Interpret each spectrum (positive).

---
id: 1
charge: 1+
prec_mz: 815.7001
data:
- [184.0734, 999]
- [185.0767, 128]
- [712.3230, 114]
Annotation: Fragments are those of a sphingomyelin. Mass fits SM 42:1;O2, C47H95N2O6P, as [M+H]+. RT = 9.9 min.
Annotated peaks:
  m/z 184.0734 C5H15NO4P+

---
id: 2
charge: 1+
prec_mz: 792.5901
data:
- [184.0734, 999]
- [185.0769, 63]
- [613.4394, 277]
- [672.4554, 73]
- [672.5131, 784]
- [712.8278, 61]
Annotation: Lipid: PC O-38:6 (C46H82NO7P, [M+H]+). RT = 9.9 min.
Annotated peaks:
  m/z 184.0734 C5H15NO4P+
  m/z 672.5131 C41H71NO4P+

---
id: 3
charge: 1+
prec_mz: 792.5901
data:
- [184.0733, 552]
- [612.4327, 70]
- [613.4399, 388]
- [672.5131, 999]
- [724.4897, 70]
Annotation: ether phosphatidylcholine; PC O-38:6; C46H82NO7P; [M+H]+. RT = 9.9 min.
Annotated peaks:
  m/z 184.0733 C5H15NO4P+
  m/z 672.5131 C41H71NO4P+

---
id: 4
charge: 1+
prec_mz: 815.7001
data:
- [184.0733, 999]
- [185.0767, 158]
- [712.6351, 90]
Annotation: [M+H]+ of SM 42:1;O2, C47H95N2O6P (rule-based lipid annotation). RT = 10.1 min.
Annotated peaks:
  m/z 184.0733 C5H15NO4P+

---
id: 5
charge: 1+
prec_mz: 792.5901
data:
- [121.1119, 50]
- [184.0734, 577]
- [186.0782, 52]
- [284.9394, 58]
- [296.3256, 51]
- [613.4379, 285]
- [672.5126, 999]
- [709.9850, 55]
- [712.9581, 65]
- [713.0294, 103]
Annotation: ether phosphatidylcholine; PC O-38:6; C46H82NO7P; [M+H]+. Only the total of carbons and double bonds is known. RT = 10.1 min.
Annotated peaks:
  m/z 184.0734 C5H15NO4P+
  m/z 672.5126 C41H71NO4P+

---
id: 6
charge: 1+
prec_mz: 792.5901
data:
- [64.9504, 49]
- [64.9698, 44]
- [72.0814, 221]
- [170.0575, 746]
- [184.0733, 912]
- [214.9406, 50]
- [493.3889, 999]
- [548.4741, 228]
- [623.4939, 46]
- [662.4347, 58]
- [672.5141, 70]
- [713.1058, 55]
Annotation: [M+H]+ of PC O-38:6, C46H82NO7P (rule-based lipid annotation). Only the total of carbons and double bonds is known. RT = 10.4 min.
Annotated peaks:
  m/z 72.0814 C4H10N+
  m/z 170.0575 C4H13NO4P+
  m/z 184.0733 C5H15NO4P+
  m/z 672.5141 C41H71NO4P+

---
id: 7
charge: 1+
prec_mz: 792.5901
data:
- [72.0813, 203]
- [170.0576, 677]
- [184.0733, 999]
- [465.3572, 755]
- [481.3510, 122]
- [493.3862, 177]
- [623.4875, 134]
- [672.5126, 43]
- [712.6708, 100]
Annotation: ether phosphatidylcholine; PC O-38:6; C46H82NO7P; [M+H]+. RT = 10.6 min.
Annotated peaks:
  m/z 72.0813 C4H10N+
  m/z 170.0576 C4H13NO4P+
  m/z 184.0733 C5H15NO4P+
  m/z 672.5126 C41H71NO4P+

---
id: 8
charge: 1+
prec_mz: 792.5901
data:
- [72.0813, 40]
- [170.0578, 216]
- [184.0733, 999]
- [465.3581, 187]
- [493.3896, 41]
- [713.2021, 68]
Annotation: [M+H]+ of PC O-38:6, C46H82NO7P (rule-based lipid annotation). Only the total of carbons and double bonds is known. RT = 10.6 min.
Annotated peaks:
  m/z 72.0813 C4H10N+
  m/z 170.0578 C4H13NO4P+
  m/z 184.0733 C5H15NO4P+

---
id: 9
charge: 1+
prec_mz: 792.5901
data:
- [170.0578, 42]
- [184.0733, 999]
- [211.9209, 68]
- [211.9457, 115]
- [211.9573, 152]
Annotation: ether phosphatidylcholine; PC O-38:6; C46H82NO7P; [M+H]+. RT = 10.7 min.
Annotated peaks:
  m/z 170.0578 C4H13NO4P+
  m/z 184.0733 C5H15NO4P+

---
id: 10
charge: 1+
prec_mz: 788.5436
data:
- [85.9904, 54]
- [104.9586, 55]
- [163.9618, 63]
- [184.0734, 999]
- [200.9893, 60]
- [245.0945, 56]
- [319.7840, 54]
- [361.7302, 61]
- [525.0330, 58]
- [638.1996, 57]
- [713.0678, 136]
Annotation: Composition C42H79NO10P+; not identified further. RT = 10.8 min.
Annotated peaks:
  m/z 184.0734 C5H15NO4P+
  m/z 245.0945 C11H18O4P+

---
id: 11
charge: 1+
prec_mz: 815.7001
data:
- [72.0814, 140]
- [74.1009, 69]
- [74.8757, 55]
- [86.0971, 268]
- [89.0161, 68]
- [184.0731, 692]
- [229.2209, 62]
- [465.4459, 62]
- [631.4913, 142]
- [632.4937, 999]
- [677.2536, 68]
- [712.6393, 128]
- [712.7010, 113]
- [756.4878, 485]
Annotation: SM 42:1;O2, C47H95N2O6P, [M+H]+; sphingomyelin by its class-specific fragments. RT = 10.9 min.
Annotated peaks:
  m/z 72.0814 C4H10N+
  m/z 86.0971 C5H12N+
  m/z 184.0731 C5H15NO4P+

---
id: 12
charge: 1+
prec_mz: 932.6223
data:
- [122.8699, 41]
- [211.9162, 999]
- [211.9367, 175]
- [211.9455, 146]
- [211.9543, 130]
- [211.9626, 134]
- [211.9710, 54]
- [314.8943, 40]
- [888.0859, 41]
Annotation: Unknown. RT = 11.0 min

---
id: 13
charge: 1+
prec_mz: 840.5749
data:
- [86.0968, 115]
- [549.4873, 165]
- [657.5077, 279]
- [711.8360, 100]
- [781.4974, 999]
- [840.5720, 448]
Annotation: Unknown. RT = 11.0 min

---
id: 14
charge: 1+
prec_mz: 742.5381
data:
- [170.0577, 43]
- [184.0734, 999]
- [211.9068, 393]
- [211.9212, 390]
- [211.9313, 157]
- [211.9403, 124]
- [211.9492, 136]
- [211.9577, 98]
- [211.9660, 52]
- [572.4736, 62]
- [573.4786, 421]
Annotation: Composition C41H77NO8P+; not identified further. RT = 11.1 min.
Annotated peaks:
  m/z 170.0577 C4H13NO4P+
  m/z 184.0734 C5H15NO4P+

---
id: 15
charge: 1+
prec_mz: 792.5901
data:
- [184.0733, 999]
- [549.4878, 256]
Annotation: Lipid: PC O-38:6 (C46H82NO7P, [M+H]+). RT = 11.1 min.
Annotated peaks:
  m/z 184.0733 C5H15NO4P+
  m/z 549.4878 C35H65O4+

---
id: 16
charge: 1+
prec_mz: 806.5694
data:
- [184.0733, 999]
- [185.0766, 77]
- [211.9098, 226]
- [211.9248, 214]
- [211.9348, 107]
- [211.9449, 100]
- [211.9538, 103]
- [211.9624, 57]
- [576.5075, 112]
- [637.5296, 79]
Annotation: [M+H]+ of PC 38:6, C46H80NO8P (rule-based lipid annotation). RT = 11.2 min.
Annotated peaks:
  m/z 184.0733 C5H15NO4P+

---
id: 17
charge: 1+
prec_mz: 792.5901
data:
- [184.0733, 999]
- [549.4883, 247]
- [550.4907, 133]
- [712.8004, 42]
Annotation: Lipid: PC O-38:6 (C46H82NO7P, [M+H]+). RT = 11.2 min.
Annotated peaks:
  m/z 184.0733 C5H15NO4P+
  m/z 549.4883 C35H65O4+

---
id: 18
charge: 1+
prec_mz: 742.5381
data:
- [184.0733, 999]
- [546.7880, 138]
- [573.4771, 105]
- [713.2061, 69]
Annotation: Composition C41H77NO8P+; not identified further. RT = 11.2 min.
Annotated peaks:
  m/z 184.0733 C5H15NO4P+
  m/z 573.4771 C36H63NO4+•

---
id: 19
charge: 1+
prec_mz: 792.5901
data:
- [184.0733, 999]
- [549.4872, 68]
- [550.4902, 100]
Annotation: [M+H]+ of PC O-38:6, C46H82NO7P (rule-based lipid annotation). RT = 11.3 min.
Annotated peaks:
  m/z 184.0733 C5H15NO4P+
  m/z 549.4872 C35H65O4+

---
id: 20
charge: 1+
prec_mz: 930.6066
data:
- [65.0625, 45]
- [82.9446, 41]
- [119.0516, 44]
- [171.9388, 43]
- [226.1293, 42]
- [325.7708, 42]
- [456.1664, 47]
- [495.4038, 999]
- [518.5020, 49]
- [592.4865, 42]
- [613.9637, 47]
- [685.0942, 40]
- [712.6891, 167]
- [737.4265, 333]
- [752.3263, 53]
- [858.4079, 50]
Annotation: Unassigned. RT = 11.4 min

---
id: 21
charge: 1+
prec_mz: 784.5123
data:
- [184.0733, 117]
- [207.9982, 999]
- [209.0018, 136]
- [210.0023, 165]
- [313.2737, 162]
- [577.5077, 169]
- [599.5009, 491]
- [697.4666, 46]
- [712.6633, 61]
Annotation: Lipid: PS 36:4 (C42H74NO10P, [M+H]+). RT = 11.4 min.
Annotated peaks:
  m/z 313.2737 C19H37O3+
  m/z 577.5077 C36H67NO4+•

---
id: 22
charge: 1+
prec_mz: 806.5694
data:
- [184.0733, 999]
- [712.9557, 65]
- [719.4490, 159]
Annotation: Level 3: PC 38:6 | C46H80NO8P | [M+H]+. Only the total of carbons and double bonds is known. RT = 11.5 min.
Annotated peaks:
  m/z 184.0733 C5H15NO4P+

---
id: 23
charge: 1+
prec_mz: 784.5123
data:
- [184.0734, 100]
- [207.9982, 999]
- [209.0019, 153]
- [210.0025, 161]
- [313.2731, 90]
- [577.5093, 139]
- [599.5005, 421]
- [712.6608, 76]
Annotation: PS 36:4, C42H74NO10P, [M+H]+; phosphatidylserine by its class-specific fragments. RT = 11.5 min.
Annotated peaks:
  m/z 313.2731 C19H37O3+

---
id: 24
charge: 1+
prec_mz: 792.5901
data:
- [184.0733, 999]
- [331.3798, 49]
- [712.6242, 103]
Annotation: Lipid: PC O-38:6 (C46H82NO7P, [M+H]+). RT = 11.6 min.
Annotated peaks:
  m/z 184.0733 C5H15NO4P+
  m/z 712.6242 C46H82NO4+ (loss of HPO3)

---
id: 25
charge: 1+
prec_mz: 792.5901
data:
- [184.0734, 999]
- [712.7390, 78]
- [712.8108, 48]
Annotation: Lipid: PC O-38:6 (C46H82NO7P, [M+H]+). RT = 11.6 min.
Annotated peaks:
  m/z 184.0734 C5H15NO4P+

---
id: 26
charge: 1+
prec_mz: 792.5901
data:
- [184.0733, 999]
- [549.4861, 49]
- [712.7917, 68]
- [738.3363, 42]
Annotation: Level 3: PC O-38:6 | C46H82NO7P | [M+H]+. RT = 11.7 min.
Annotated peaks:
  m/z 184.0733 C5H15NO4P+

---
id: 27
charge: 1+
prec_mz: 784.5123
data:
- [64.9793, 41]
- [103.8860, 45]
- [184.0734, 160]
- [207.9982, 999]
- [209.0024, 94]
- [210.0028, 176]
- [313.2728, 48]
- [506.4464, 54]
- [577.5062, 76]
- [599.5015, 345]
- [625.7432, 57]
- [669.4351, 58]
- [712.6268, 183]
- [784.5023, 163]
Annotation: Fragments are those of a phosphatidylserine. Mass fits PS 36:4, C42H74NO10P, as [M+H]+. RT = 11.7 min

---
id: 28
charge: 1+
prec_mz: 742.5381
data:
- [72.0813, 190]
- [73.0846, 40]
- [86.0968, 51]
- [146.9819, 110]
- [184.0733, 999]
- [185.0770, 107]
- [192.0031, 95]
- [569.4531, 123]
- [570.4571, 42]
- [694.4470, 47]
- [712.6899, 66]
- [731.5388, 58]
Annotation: Tentative composition C41H77NO8P+. RT = 11.7 min.
Annotated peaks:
  m/z 72.0813 C4H10N+
  m/z 86.0968 C5H12N+
  m/z 184.0733 C5H15NO4P+
  m/z 569.4531 C30H66O7P+

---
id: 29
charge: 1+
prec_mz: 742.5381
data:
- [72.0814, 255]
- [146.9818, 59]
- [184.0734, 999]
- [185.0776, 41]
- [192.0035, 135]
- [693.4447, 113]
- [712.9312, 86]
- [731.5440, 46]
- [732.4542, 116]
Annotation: Tentative composition C41H77NO8P+. RT = 11.8 min.
Annotated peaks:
  m/z 72.0814 C4H10N+
  m/z 184.0734 C5H15NO4P+

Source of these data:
Source: Saccharomyces cerevisiae
Acquired on: Q Exactive
Material: yeast lipid extract spiked with target lipid standards
Method: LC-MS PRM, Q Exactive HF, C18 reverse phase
Title: MetaboLights MTBLS1376 - GNPS LipidCreator workbench to probe the lipidomic landscape - Targeted lipidomics analysis of S. cerevisiae to determine true and false identification
